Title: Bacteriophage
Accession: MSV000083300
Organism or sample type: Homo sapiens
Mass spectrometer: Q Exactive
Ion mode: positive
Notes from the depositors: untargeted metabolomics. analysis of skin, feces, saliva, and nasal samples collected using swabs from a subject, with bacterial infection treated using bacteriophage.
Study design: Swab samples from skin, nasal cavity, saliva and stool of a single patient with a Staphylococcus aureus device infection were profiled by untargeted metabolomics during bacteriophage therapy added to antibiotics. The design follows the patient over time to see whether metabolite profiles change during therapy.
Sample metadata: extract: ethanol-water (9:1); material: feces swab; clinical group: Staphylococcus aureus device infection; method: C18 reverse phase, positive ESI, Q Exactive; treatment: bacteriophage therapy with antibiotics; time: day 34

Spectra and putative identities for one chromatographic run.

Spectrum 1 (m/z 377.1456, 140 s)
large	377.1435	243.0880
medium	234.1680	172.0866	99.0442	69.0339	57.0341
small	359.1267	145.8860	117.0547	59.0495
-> Riboflavin, C17H20N4O6, [M+H]+, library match (level 2). SMILES Cc1cc2nc3c(=O)[nH]c(=O)nc-3n(CC(O)C(O)C(O)CO)c2cc1C. Class: Organoheterocyclic compounds > Pteridines and derivatives.
Annotated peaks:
  57.0341: C3H5O+
  59.0495: C3H7O+
  69.0339: C4H5O+
  99.0442: C5H7O2+
  117.0547: C5H9O3+
  172.0866: C10H10N3+
  243.0880: C12H11N4O2+ (*n1c2nc(=O)[nH]c(=O)c-2nc2cc(C)c(C)cc21)
  377.1435: precursor

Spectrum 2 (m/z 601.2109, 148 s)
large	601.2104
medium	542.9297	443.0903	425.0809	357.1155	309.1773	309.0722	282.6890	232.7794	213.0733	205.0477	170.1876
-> Formula only (level 4): C33H25FN8O3, [M+H]+.
Annotated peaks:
  213.0733: C6H9N6O3+
  357.1155: C21H14FN4O+
  601.2104: precursor

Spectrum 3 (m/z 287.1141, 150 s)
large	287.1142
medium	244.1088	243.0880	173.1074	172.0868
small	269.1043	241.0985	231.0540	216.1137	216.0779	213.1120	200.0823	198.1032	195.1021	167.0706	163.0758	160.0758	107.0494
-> C14H15N4O3+; most likely C14H14N4O3 as [M+H]+. No structure assigned. Likely class: Pteridines and derivatives. Confidence 0.95.
Annotated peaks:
  107.0494: C7H7O+
  160.0758: C10H10NO+
  163.0758: C10H11O2+
  167.0706: C9H11O3+
  172.0868: C10H10N3+
  173.1074: C11H13N2+
  198.1032: C12H12N3+ (C2H3NO3 lost)
  200.0823: C11H10N3O+ (C3H5NO2 lost)
  216.1137: C12H14N3O+ (C2HNO2 lost)
  243.0880: C12H11N4O2+ (C2H4O lost)
  244.1088: C13H14N3O2+ (HNCO lost)
  269.1043: C14H13N4O2+ (H2O lost)
  287.1142: precursor
Ranked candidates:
  10-(2-hydroxyethyl)-7,8-dimethylbenzo[g]pteridine-2,4-dione, Cc1cc2nc3c(=O)[nH]c(=O)nc-3n(CCO)c2cc1C as [M+H]+: 52%
  Cc1cc2c(cc1C)N(CCO)C1=NC(=O)NC(=O)C1(O)N2 as [M+H-H2O]+: 5%
  other: 43%

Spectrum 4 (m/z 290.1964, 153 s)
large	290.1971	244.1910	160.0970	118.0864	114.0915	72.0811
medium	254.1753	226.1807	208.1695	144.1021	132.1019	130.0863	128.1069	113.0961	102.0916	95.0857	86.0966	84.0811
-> C14H28NO5+; most likely C14H27NO5 as [M+H]+. No structure assigned. Likely class: Carboxylic acids and derivatives. Confidence 0.94.
Annotated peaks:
  72.0811: C4H10N+
  84.0811: C5H10N+
  86.0966: C5H12N+
  95.0857: C7H11+
  102.0916: C5H12NO+
  113.0961: C7H13O+
  114.0915: C6H12NO+
  118.0864: C5H12NO2+
  128.1069: C7H14NO+
  130.0863: C6H12NO2+
  132.1019: C6H14NO2+
  144.1021: C7H14NO2+
  160.0970: C7H14NO3+
  208.1695: C13H22NO+ (CH6O4 lost)
  226.1807: C13H24NO2+ (CH2O2 + H2O lost)
  244.1910: C13H26NO3+ (CH2O2 lost)
  254.1753: C14H24NO3+ (2 H2O lost)
  290.1971: precursor

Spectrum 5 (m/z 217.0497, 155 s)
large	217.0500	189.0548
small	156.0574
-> Ion formula C12H9O4+; adduct and structure open. Confidence 0.99.
Annotated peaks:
  189.0548: C11H9O3+ (CO lost)
  217.0500: precursor
